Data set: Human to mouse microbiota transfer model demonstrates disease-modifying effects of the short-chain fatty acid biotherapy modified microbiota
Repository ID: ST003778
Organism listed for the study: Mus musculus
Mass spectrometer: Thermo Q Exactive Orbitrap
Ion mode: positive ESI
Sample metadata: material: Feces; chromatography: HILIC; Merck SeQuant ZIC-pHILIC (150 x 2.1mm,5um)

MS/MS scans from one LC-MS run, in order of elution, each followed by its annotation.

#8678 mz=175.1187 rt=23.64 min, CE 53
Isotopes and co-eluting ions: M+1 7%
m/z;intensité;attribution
60.056;37;
70.065;100;C4H8N+
71.069;5;
72.081;4;C4H10N+
112.087;4;C5H10N3+ (loss of CH5NO2)
116.071;32;C5H10NO2+ (piece *CCCC(N)C(=O)O)
130.098;12;C5H12N3O+ (loss of CH3NO)
158.093;10;C6H12N3O2+ (loss of NH3)
175.119;51;precursor
ID: [M+H]+, C6H14N4O2, NC(CCCNC(=N)N)C(=O)O, Arginine [level 2] Isomers are not excluded. Compound class: Carboxylic acids and derivatives.

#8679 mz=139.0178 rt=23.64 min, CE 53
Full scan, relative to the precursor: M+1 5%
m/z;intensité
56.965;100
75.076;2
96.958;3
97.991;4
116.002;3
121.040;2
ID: Unassigned.

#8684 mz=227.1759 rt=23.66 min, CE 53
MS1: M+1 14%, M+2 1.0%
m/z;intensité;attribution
55.055;5;C4H7+
83.086;6;C6H11+
100.112;100;C6H14N+
101.115;7;
209.165;19;C12H21N2O+ (loss of H2O)
210.168;3;
227.176;57;precursor
ID: Composition C12H23N2O2+; not identified further.

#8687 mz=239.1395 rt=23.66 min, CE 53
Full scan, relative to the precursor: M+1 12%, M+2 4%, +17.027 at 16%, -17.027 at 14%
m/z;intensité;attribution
70.065;24;C4H8N+
82.065;14;C5H8N+
84.081;24;C5H10N+
110.060;17;C6H8NO+
130.087;13;C6H12NO2+
137.060;13;C8H9O2+
165.055;25;C9H9O3+ (loss of C3H10N2)
165.140;15;C10H17N2+ (loss of C2H2O3)
172.959;19;
178.114;13;
193.134;98;C11H17N2O+ (loss of CH2O2)
194.138;13;
212.129;18;C11H18NO3+ (loss of HCN)
239.139;100;precursor
ID: Composition C12H19N2O3+; not identified further.

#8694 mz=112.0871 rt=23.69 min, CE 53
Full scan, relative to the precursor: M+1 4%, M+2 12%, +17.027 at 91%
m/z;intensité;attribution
68.050;2;
70.065;100;C4H8N+ (loss of CH2N2)
71.069;4;
95.060;12;C5H7N2+ (loss of NH3)
ID: Composition C5H10N3+; not identified further.

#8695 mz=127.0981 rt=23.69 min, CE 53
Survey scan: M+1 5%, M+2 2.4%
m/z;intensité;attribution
60.056;4;
70.065;100;C4H8N+ (loss of CH3N3)
71.049;8;
82.065;4;
84.045;7;
84.081;4;
112.087;17;
ID: Composition C5H11N4+; not identified further.
Possible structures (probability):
4-guanidinobutanamide, NC(=O)CCCN=C(N)N as [M+H-H2O]+ 10%
2-amino-5-(2-aminohydrazinyl)pentanoic acid, NNNCCCC(N)C(=O)O as [M+H-2H2O]+ 4%
none of these 86%

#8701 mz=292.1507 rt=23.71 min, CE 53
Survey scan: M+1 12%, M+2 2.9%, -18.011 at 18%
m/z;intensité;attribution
70.065;100;C4H8N+
71.069;5;
112.087;36;C5H10N3+
113.090;2;
114.066;3;
128.954;2;
232.118;5;C10H18NO5+ (loss of CH4N2O)
274.141;8;C11H20N3O5+ (loss of H2O)
292.151;26;precursor
ID: Formula C11H21N3O6 ([M+H]+), rings plus double bonds: 3. No structure assigned.

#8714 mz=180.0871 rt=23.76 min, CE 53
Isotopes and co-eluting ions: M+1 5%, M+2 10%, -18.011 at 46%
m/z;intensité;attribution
56.965;81;
59.049;24;C3H7O+
85.029;9;C4H5O2+ (loss of C2H9NO3)
96.045;27;C5H6NO+ (loss of CH8O4)
97.029;9;C5H5O2+ (loss of CH9NO3)
97.991;15;
115.039;17;C5H7O3+ (loss of CH7NO2)
116.002;19;
121.065;10;
126.055;18;C6H8NO2+ (loss of 3 H2O)
144.066;53;C6H10NO3+ (loss of 2 H2O)
161.096;20;
162.076;100;C6H12NO4+ (loss of H2O)
180.087;14;precursor
ID: Ion C6H14NO5+, likely [M+H]+ of C6H13NO5; structure open.

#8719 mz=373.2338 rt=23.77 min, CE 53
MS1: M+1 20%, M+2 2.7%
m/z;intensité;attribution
55.055;23;C4H7+
100.112;37;C6H14N+
111.044;16;C6H7O2+
128.071;21;C6H10NO2+
140.071;9;C7H10NO2+
182.154;45;C11H20NO+
210.149;100;C12H20NO2+
211.153;15;
228.160;33;C12H22NO3+
337.213;47;C18H29N2O4+ (loss of 2 H2O)
338.216;11;
355.223;62;C18H31N2O5+ (loss of H2O)
356.227;15;
373.234;30;precursor
ID: Ion C18H33N2O6+, likely [M+H]+ of C18H32N2O6; structure open.
Possible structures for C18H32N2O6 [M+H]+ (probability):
O=C(O)CCCCC(=O)NCCCCCCNC(=O)CCCCC(=O)O 62%
none of these 38%

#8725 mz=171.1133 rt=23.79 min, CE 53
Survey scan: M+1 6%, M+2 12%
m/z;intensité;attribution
57.058;5;
68.050;4;C4H6N+
72.045;6;C3H6NO+ (loss of C5H9NO)
83.086;4;C6H11+ (loss of C2H4N2O2)
84.081;5;C5H10N+ (loss of C3H5NO2)
89.071;4;C3H9N2O+ (loss of C5H6O)
108.081;8;C7H10N+ (loss of CH5NO2)
125.108;43;C7H13N2+ (loss of CH2O2)
126.092;6;C7H12NO+ (loss of CH3NO)
130.933;18;
148.944;15;
154.087;6;C8H12NO2+ (loss of NH3)
166.955;4;
171.113;100;precursor
ID: Composition C8H15N2O2+; not identified further. Class: Carboxylic acids and derivatives.

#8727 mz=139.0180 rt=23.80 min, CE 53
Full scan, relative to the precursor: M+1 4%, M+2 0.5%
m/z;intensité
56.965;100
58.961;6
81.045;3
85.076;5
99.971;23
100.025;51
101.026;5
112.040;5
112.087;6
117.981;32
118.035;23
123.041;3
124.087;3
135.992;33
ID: No annotation.

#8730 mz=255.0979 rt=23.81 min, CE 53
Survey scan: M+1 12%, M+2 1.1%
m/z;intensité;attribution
57.034;2;C3H5O+
78.034;4;C5H4N+
80.050;9;C5H6N+
85.029;2;C4H5O2+
96.045;4;C5H6NO+
106.029;4;C6H4NO+
123.056;100;C6H7N2O+
124.059;7;
133.050;3;
ID: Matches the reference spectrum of Nicotinamide riboside. Formula C11H15N2O5, ion [M]+, structure NC(=O)c1ccc[n+](C2OC(CO)C(O)C2O)c1. Compound class: Organooxygen compounds.

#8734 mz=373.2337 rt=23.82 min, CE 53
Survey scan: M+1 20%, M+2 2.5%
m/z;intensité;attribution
55.055;20;C4H7+
100.112;36;C6H14N+
111.044;13;C6H7O2+
128.071;18;C6H10NO2+
182.155;51;C11H20NO+
210.149;100;C12H20NO2+
211.153;17;
227.176;9;C12H23N2O2+
228.160;33;C12H22NO3+
337.213;44;C18H29N2O4+ (loss of 2 H2O)
338.216;13;
355.223;59;C18H31N2O5+ (loss of H2O)
356.227;16;
373.234;28;precursor
ID: Ion C18H33N2O6+, likely [M+H]+ of C18H32N2O6; structure open.
Possible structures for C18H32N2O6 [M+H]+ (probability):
O=C(O)CCCCC(=O)NCCCCCCNC(=O)CCCCC(=O)O 62%
none of these 38%

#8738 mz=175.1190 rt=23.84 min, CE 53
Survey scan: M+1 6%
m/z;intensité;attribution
60.056;35;
70.065;100;C4H8N+
71.069;6;
72.081;4;C4H10N+
112.087;4;C5H10N3+ (loss of CH5NO2)
116.071;32;C5H10NO2+ (piece *CCCC(N)C(=O)O)
117.074;2;
130.098;12;C5H12N3O+ (loss of CH3NO)
157.109;2;
158.093;10;C6H12N3O2+ (loss of NH3)
175.119;49;precursor
ID: [M+H]+ of Arginine (C6H14N4O2); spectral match. NC(=N)NCCCC(N)C(=O)O. (Organic acids and derivatives > Carboxylic acids and derivatives)

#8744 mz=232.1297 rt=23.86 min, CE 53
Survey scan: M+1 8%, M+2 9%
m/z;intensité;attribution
57.045;2;C2H5N2+
70.065;1;C4H8N+
74.071;2;
80.050;1;C5H6N+
82.065;2;C5H8N+
86.060;1;C4H8NO+
92.040;1;
98.071;9;C4H8N3+
124.087;3;C6H10N3+
126.066;2;C5H8N3O+
142.098;5;C6H12N3O+ (loss of C3H6O3)
196.109;1;C9H14N3O2+ (loss of 2 H2O)
214.119;4;C9H16N3O3+ (loss of H2O)
232.130;100;precursor
ID: Ion C9H18N3O4+, likely [M+H]+ of C9H17N3O4; structure open.

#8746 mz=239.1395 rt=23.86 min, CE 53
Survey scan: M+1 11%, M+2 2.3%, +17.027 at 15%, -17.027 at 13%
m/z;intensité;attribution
56.050;10;C3H6N+
57.070;9;C4H9+
70.065;13;C4H8N+
82.065;14;C5H8N+
84.081;19;C5H10N+
110.060;16;C6H8NO+
123.045;13;C7H7O2+
165.055;27;C9H9O3+ (loss of C3H10N2)
165.139;13;C10H17N2+ (loss of C2H2O3)
172.959;21;
193.134;82;C11H17N2O+ (loss of CH2O2)
194.137;11;
212.128;14;C11H18NO3+ (loss of HCN)
239.139;100;precursor
ID: Composition C12H19N2O3+; not identified further.

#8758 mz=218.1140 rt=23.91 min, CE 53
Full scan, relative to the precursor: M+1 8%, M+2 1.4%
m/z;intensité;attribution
56.965;3;
57.045;11;C2H5N2+
69.034;2;C4H5O+
70.065;6;C4H8N+
74.071;13;
98.060;3;C5H8NO+
112.051;4;C4H6N3O+
116.071;2;C5H10NO2+
126.066;3;C5H8N3O+ (loss of C3H8O3)
128.082;3;C5H10N3O+ (loss of C3H6O3)
144.928;3;
175.119;4;
200.104;3;
218.114;100;precursor
ID: Tentative composition C8H16N3O4+.

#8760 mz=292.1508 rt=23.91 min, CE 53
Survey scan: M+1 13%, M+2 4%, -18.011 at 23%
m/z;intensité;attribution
70.065;100;C4H8N+
71.069;5;
92.045;2;
112.087;36;C5H10N3+
113.090;2;
114.066;2;
128.953;3;
154.097;2;
232.118;8;C10H18NO5+ (loss of CH4N2O)
274.140;9;C11H20N3O5+ (loss of H2O)
292.151;38;precursor
ID: C11H22N3O6+ fits the precursor and fragments; [M+H]+ of C11H21N3O6. Structure not assigned.

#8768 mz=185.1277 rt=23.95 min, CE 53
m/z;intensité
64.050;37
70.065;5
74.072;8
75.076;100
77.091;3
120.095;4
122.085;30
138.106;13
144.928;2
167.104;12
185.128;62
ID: No confident match or formula.

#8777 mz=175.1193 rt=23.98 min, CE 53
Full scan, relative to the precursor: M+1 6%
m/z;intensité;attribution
60.056;36;
70.065;100;C4H8N+
71.069;5;
72.081;4;C4H10N+
112.087;4;C5H10N3+ (loss of CH5NO2)
116.071;34;C5H10NO2+ (piece *CCCC(N)C(=O)O)
130.098;13;C5H12N3O+ (loss of CH3NO)
157.109;2;
158.093;11;C6H12N3O2+ (loss of NH3)
175.119;54;precursor
ID: C6H14N4O2, seen as [M+H]+. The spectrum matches Arginine, N=C(N)NCCCC(N)C(=O)O (MSI level 2). Compound class: Carboxylic acids and derivatives.

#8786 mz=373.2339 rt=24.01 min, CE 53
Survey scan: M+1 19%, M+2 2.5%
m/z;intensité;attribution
55.055;20;C4H7+
100.112;33;C6H14N+
111.044;15;C6H7O2+
128.071;18;C6H10NO2+
140.071;10;C7H10NO2+
182.154;48;C11H20NO+
210.149;100;C12H20NO2+
211.153;12;
228.160;31;C12H22NO3+
337.213;48;C18H29N2O4+ (loss of 2 H2O)
338.216;11;
355.223;58;C18H31N2O5+ (loss of H2O)
356.227;13;
373.234;28;precursor
ID: Ion C18H33N2O6+, likely [M+H]+ of C18H32N2O6; structure open.
Possible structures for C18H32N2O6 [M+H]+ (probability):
O=C(O)CCCCC(=O)NCCCCCCNC(=O)CCCCC(=O)O 62%
none of these 38%

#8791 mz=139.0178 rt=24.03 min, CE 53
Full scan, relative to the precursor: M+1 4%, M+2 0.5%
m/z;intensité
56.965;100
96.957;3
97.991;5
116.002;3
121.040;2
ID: No annotation.

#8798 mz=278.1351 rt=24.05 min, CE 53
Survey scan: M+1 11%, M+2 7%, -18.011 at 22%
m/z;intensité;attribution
56.050;4;
65.039;4;C5H5+
69.045;7;C3H5N2+
70.065;4;
84.081;4;
85.029;10;C4H5O2+
98.071;100;C4H8N3+
130.933;8;
148.944;9;
149.024;17;C8H5O3+
235.168;4;
236.898;5;
260.123;6;
278.135;69;precursor
ID: Tentative composition C10H20N3O6+.

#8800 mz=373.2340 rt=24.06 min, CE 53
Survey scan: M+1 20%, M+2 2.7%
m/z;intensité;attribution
55.055;25;C4H7+
100.112;35;C6H14N+
111.044;20;C6H7O2+
128.071;19;C6H10NO2+
140.071;9;C7H10NO2+
182.154;50;C11H20NO+
210.149;100;C12H20NO2+
211.153;19;
228.160;32;C12H22NO3+
337.212;49;C18H29N2O4+ (loss of 2 H2O)
338.215;15;
355.223;58;C18H31N2O5+ (loss of H2O)
356.227;19;
373.234;28;precursor
ID: Ion C18H33N2O6+, likely [M+H]+ of C18H32N2O6; structure open.
Possible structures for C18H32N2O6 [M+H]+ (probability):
O=C(O)CCCCC(=O)NCCCCCCNC(=O)CCCCC(=O)O 62%
none of these 38%

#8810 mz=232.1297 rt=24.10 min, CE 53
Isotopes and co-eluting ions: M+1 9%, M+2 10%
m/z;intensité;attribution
57.045;2;C2H5N2+
70.065;2;C4H8N+
74.072;2;
80.050;1;C5H6N+
82.065;2;C5H8N+
83.061;1;C4H7N2+
92.043;2;
98.072;8;C4H8N3+
124.087;3;C6H10N3+
126.067;2;C5H8N3O+
142.098;4;C6H12N3O+ (loss of C3H6O3)
196.109;2;C9H14N3O2+ (loss of 2 H2O)
214.119;5;C9H16N3O3+ (loss of H2O)
232.130;100;precursor
ID: Ion C9H18N3O4+, likely [M+H]+ of C9H17N3O4; structure open.

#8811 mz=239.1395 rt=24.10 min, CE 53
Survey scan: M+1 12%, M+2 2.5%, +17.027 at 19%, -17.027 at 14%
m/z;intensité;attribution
56.050;10;C3H6N+
70.065;10;C4H8N+
82.065;15;C5H8N+
84.081;15;C5H10N+
91.054;9;C7H7+
110.060;15;C6H8NO+
123.044;14;C7H7O2+
165.055;27;C9H9O3+ (loss of C3H10N2)
165.139;15;C10H17N2+ (loss of C2H2O3)
172.959;17;
193.134;100;C11H17N2O+ (loss of CH2O2)
194.137;12;
212.129;11;C11H18NO3+ (loss of HCN)
239.139;92;precursor
ID: Composition C12H19N2O3+; not identified further.

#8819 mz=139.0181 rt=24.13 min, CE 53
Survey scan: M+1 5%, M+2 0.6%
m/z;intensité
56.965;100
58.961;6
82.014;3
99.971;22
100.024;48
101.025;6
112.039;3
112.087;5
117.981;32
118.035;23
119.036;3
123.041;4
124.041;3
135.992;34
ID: Not annotated.

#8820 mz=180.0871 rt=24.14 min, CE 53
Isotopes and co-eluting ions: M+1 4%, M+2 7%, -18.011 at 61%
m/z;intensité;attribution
56.965;82;
59.049;33;C3H7O+
70.065;9;C4H8N+
84.045;10;C4H6NO+ (loss of C2H8O4)
96.044;27;C5H6NO+ (loss of CH8O4)
97.029;11;C5H5O2+ (loss of CH9NO3)
97.991;16;
115.039;11;C5H7O3+ (loss of CH7NO2)
116.002;22;
119.086;10;
126.055;19;C6H8NO2+ (loss of 3 H2O)
144.066;51;C6H10NO3+ (loss of 2 H2O)
161.097;20;
162.077;100;C6H12NO4+ (loss of H2O)
ID: Ion C6H14NO5+, likely [M+H]+ of C6H13NO5; structure open.

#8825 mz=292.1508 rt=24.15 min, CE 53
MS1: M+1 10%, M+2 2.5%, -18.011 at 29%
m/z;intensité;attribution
70.065;100;C4H8N+
71.069;4;
72.081;3;
84.081;2;
85.028;3;
92.045;2;
112.087;32;C5H10N3+
128.954;5;
130.097;3;
232.119;4;C10H18NO5+ (loss of CH4N2O)
274.139;11;C11H20N3O5+ (loss of H2O)
276.145;2;
292.150;44;precursor
ID: Precursor ion composition C11H22N3O6+; no structure assigned.

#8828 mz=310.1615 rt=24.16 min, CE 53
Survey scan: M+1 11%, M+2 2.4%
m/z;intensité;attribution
60.056;7;
70.065;20;C4H8N+
71.049;9;C4H7O+
84.081;19;C5H10N+
92.043;12;
100.076;6;C5H10NO+
128.954;10;
130.098;50;C5H12N3O+
154.098;9;C7H12N3O+
159.113;7;C7H15N2O2+
232.118;6;C10H18NO5+ (loss of CH6N2O2)
274.140;7;C11H20N3O5+ (loss of 2 H2O)
292.151;31;C11H22N3O6+ (loss of H2O)
310.161;100;precursor
ID: Ion C11H24N3O7+; neutral C11H23N3O7, RDBE 2; structure open.

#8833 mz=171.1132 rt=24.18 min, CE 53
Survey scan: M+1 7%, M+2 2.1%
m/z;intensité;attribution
57.058;5;
68.050;3;C4H6N+
72.045;5;C3H6NO+ (loss of C5H9NO)
84.081;3;C5H10N+ (loss of C3H5NO2)
89.071;4;C3H9N2O+ (loss of C5H6O)
108.081;7;C7H10N+ (loss of CH5NO2)
125.108;43;C7H13N2+ (loss of CH2O2)
126.092;5;C7H12NO+ (loss of CH3NO)
126.111;4;
130.933;16;
148.944;14;
154.086;6;C8H12NO2+ (loss of NH3)
166.955;3;
171.113;100;precursor
ID: Composition C8H15N2O2+; not identified further. Class: Carboxylic acids and derivatives.

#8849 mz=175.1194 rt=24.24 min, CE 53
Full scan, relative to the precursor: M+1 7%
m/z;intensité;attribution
60.056;35;
70.065;100;C4H8N+
71.049;2;C4H7O+
71.069;6;
72.081;4;C4H10N+
112.087;4;C5H10N3+ (loss of CH5NO2)
116.071;31;C5H10NO2+ (piece *CCCC(N)C(=O)O)
117.075;2;
130.098;12;C5H12N3O+ (loss of CH3NO)
157.109;2;
158.093;10;C6H12N3O2+ (loss of NH3)
175.119;51;precursor
ID: Level 2: Arginine | C6H14N4O2 | [M+H]+ | NC(=N)NCCCC(N)C(=O)O Stereochemistry is not determined. Compound class: Carboxylic acids and derivatives.

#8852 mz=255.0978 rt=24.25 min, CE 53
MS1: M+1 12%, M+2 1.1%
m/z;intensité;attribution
57.034;3;C3H5O+
78.034;4;C5H4N+
80.050;11;C5H6N+
85.029;2;C4H5O2+
96.045;4;C5H6NO+
106.029;4;C6H4NO+
115.039;2;
123.056;100;C6H7N2O+
124.059;6;
133.050;3;
ID: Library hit: Nicotinamide riboside; C11H15N2O5; [M]+; NC(=O)c1ccc[n+](C2OC(CO)C(O)C2O)c1. No standard was run, so an isomer is possible. Class: Organooxygen compounds.
